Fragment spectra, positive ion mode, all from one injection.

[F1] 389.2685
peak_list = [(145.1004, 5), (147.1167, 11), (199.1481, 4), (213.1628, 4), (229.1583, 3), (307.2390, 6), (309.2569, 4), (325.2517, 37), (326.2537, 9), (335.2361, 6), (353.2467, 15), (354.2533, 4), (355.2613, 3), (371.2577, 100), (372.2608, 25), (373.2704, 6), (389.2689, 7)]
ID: Peaks explained: 371.2577 C24H35O3+, 325.2517 C23H33O+. The ion is C24H37O4+. Possibly formed in the source. (p = 1.00). Observed at 5.2 min.

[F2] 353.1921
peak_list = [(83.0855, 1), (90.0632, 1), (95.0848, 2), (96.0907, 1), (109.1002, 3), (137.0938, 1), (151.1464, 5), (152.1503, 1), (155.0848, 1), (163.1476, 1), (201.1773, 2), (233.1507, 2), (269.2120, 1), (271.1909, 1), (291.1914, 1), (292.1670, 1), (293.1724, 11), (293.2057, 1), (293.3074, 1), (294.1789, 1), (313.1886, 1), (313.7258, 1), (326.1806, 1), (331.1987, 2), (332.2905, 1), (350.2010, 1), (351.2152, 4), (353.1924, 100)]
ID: Assigned ions: 109.1002 C8H13+, 95.0848 C7H11+. C17H30NaO6+; most likely C17H30O6 as [M+Na]+. No structure assigned. (p = 0.94). Observed at 5.6 min.
Candidates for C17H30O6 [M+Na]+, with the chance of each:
  (3,7-diacetyloxy-2,8-dimethylnonan-5-yl) acetate, CC(=O)OC(CC(OC(C)=O)C(C)C)CC(OC(C)=O)C(C)C (0.11)
  2,2-bis(acetyloxymethyl)nonyl acetate, CCCCCCCC(COC(C)=O)(COC(C)=O)COC(C)=O (0.11)
  not listed (0.78)

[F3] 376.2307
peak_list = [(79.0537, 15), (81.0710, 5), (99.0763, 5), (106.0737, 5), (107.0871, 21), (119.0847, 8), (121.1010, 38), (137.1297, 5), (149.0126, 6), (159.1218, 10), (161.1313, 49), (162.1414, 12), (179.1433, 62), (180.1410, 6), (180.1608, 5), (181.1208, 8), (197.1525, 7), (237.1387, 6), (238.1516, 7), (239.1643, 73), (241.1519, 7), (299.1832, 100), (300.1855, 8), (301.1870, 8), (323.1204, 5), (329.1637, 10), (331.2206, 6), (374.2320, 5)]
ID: Fragment formulas: 299.1832 C16H27O5+, 239.1643 C14H23O3+, 179.1433 C12H19O+. C18H34NO7+; most likely C18H30O7 as [M+NH4]+. No structure assigned. (p = 0.91). Observed at 4.7 min.

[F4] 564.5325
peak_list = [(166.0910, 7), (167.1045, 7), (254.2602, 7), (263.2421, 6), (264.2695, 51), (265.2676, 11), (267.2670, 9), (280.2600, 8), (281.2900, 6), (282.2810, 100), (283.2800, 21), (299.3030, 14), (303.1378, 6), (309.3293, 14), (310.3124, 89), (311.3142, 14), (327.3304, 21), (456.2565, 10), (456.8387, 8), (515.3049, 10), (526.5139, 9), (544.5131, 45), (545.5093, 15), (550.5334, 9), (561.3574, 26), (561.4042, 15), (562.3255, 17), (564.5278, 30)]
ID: Fragments: 267.2670 C18H35O+, 264.2695 C18H34N+. ceramide; Cer 18:1;O2/18:1; C36H69NO3; [M+H]+. Observed at 9.5 min.

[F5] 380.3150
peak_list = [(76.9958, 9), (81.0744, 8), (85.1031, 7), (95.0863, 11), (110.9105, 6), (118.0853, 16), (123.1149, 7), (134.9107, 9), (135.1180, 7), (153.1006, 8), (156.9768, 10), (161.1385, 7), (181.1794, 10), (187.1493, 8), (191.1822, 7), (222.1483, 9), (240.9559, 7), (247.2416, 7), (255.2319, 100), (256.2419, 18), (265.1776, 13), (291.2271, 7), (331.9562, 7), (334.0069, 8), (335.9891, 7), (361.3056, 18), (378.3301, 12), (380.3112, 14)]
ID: Peaks explained: 255.2319 C16H31O2+, 247.2416 C18H31+, 222.1483 C13H20NO2+, 118.0853 C5H12NO2+, 95.0863 C7H11+. The ion is C23H42NO3+. (p = 0.92). Observed at 7.1 min.

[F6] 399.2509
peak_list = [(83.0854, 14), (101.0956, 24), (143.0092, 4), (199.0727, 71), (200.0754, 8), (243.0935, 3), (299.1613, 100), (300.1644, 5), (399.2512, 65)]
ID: Fragment formulas: 299.1613 C12H28O6P+, 199.0727 C6H16O5P+, 101.0956 C6H13O+. [M+H]+ of Tri(butoxyethyl)phosphate (C18H39O7P); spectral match. CCCCOCCOP(=O)(OCCOCCCC)OCCOCCCC. Observed at 8.6 min.

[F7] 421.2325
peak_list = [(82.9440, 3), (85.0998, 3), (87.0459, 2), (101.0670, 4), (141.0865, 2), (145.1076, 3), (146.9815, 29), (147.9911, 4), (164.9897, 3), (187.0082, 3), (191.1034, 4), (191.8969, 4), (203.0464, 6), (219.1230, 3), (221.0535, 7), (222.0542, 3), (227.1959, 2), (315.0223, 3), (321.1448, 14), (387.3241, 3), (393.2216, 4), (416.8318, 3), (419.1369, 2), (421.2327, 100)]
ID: Fragments: 321.1448 C12H27NaO6P+, 221.0535 C6H15NaO5P+, 146.9815 C2H5NaO4P+. [M+Na]+ of C18H39O7P: Tri(butoxyethyl)phosphate, CCCCOCCOP(=O)(OCCOCCCC)OCCOCCCC, or an isomer much like it. Class: Organic phosphoric acids and derivatives. (p = 0.95). Observed at 9.3 min.
Candidates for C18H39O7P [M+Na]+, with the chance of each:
  Tri(butoxyethyl)phosphate, CCCCOCCOP(=O)(OCCOCCCC)OCCOCCCC (0.56)
  not listed (0.44)

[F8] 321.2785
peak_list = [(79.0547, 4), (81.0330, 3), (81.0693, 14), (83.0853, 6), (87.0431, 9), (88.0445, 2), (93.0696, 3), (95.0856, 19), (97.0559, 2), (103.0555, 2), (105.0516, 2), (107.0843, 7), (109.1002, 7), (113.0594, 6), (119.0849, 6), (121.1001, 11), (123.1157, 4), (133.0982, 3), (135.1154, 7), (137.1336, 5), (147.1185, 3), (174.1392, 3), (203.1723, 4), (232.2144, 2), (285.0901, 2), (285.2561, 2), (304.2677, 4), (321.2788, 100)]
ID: Peaks explained: 121.1001 C9H13+, 95.0856 C7H11+, 87.0431 C4H7O2+, 81.0693 C6H9+. The ion is C21H37O2+. (p = 0.99). Observed at 6.8 min.
Candidates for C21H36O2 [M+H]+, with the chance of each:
  pregnanediol, CC(O)C1CCC2C3CCC4CC(O)CCC4(C)C3CCC12C (0.26)
  CC(O)C1CCC2C3CCC4CC(C)(O)CCC4C3CCC12C (0.11)
  COC1CCC2(C)C(CCC3C2CCC2(C)C3CCC2(C)O)C1 (0.05)
  CC(=CCO)C=C(C)C1C(C)(O)CCC2C(C)(C)CCCC21C (0.05)
  not listed (0.53)

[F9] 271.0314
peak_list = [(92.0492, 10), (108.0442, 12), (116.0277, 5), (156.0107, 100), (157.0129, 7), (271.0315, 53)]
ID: Main product ions: 156.0107 C6H6NO2S+, 108.0442 C6H6NO+, 92.0492 C6H6N+. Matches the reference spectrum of sulfamethizole. Formula C9H10N4O2S2, ion [M+H]+, structure Cc1nnc(NS(=O)(=O)c2ccc(N)cc2)s1. Observed at 2.7 min.

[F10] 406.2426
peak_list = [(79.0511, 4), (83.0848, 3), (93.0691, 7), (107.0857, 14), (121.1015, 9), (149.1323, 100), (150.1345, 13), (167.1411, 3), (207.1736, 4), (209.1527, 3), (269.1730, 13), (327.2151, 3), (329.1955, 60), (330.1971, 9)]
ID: Assigned ions: 329.1955 C17H29O6+, 269.1730 C15H25O4+, 149.1323 C11H17+, 107.0857 C8H11+. C19H36NO8+; most likely C19H32O8 as [M+NH4]+. No structure assigned. Class: Carboxylic acids and derivatives. (p = 0.98). Observed at 5.3 min.

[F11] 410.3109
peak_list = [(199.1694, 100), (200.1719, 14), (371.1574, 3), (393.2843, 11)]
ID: Peaks explained: 393.2843 C20H41O7+, 199.1694 C12H23O2+. C20H44NO7+; most likely C20H40O7 as [M+NH4]+. No structure assigned. Class: Fatty Acyls. (p = 0.99). Observed at 5.6 min.
Candidates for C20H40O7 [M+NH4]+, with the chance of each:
  CCCCCCCCCC(=O)OCCOCCOCCOCCOCCO (0.41)
  not listed (0.59)

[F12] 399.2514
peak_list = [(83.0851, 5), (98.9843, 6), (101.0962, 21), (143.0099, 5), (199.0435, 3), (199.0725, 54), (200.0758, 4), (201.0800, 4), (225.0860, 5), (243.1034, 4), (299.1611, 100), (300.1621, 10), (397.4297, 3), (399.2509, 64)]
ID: Main product ions: 299.1611 C12H28O6P+, 199.0725 C6H16O5P+. Neutral formula C18H39O7P ([M+H]+); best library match Tri(butoxyethyl)phosphate, SMILES CCCCOCCOP(=O)(OCCOCCCC)OCCOCCCC. Observed at 9.5 min.

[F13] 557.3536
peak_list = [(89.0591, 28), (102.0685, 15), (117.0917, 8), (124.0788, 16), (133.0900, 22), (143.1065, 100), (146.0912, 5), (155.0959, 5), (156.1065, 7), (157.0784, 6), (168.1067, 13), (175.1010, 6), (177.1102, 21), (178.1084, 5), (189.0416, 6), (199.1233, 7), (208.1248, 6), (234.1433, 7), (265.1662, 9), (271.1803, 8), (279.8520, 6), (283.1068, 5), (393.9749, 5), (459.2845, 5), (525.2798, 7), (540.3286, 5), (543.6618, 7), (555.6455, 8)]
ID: Fragment formulas: 143.1065 C8H15O2+, 117.0917 C6H13O2+, 89.0591 C4H9O2+. The ion is C26H53O12+. (p = 0.93). Observed at 4.4 min.

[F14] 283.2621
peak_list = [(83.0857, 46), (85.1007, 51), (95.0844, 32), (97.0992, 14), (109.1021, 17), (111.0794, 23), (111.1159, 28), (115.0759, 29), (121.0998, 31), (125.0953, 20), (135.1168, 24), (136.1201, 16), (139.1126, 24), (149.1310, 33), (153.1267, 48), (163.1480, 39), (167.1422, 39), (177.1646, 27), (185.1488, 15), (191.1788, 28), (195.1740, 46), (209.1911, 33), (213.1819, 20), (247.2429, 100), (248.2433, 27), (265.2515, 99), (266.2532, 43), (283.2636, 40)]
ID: Fragments: 265.2515 C18H33O+, 247.2429 C18H31+. The ion is C18H35O2+. (p = 1.00). Observed at 6.5 min.

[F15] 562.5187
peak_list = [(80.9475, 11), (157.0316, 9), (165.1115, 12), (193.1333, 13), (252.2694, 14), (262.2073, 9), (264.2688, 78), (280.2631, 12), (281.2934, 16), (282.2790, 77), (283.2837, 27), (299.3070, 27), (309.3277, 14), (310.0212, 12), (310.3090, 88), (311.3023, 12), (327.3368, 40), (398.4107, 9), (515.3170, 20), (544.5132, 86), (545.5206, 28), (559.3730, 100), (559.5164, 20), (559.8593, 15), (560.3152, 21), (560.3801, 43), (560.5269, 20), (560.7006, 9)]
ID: Main product ions: 310.3090 C20H40NO+, 264.2688 C18H34N+. Cer 18:1;O2/18:2, C36H67NO3, [M+H]+; ceramide by its class-specific fragments. Double-bond positions are not determined. Observed at 9.5 min.

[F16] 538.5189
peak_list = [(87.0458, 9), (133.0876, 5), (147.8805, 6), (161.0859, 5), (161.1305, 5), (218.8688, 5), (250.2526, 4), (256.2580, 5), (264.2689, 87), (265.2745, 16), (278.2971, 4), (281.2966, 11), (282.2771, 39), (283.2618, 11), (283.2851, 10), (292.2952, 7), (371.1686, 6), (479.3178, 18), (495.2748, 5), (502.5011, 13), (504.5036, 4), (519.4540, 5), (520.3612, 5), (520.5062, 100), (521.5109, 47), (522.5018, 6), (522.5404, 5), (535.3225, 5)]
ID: Level 3: Cer 18:1;O2/16:0 | C34H67NO3 | [M+H]+. Observed at 9.9 min.

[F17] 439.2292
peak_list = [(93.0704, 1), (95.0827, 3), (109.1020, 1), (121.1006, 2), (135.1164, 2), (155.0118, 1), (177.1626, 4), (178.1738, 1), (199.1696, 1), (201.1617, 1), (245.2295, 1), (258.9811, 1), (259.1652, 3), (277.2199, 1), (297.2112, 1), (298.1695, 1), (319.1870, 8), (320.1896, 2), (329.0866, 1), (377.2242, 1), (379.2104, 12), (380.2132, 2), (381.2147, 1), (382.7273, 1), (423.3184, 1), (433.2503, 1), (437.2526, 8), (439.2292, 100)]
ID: Peaks explained: 319.1870 C17H28NaO4+, 259.1652 C15H24NaO2+, 177.1626 C13H21+, 121.1006 C9H13+. C21H36NaO8+; most likely C21H36O8 as [M+Na]+. No structure assigned. Class: Carboxylic acids and derivatives. (p = 0.97). Observed at 5.8 min.

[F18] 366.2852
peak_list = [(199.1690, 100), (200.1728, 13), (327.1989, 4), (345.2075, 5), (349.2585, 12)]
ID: Main product ions: 349.2585 C18H37O6+, 199.1690 C12H23O2+. C18H40NO6+; most likely C18H36O6 as [M+NH4]+. No structure assigned. Class: Fatty Acyls. (p = 0.99). Observed at 5.6 min.
Candidates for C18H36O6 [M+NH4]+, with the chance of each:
  2-[2-[2-(2-hydroxyethoxy)ethoxy]ethoxy]ethyl decanoate, CCCCCCCCCC(=O)OCCOCCOCCOCCO (0.43)
  not listed (0.57)

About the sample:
Organism or sample type: Homo sapiens
MS platform: maXis impact HD
Sample: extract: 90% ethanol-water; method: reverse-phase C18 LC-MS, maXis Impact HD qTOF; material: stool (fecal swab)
Dataset: American Gut Phase 1 - Metabolomics
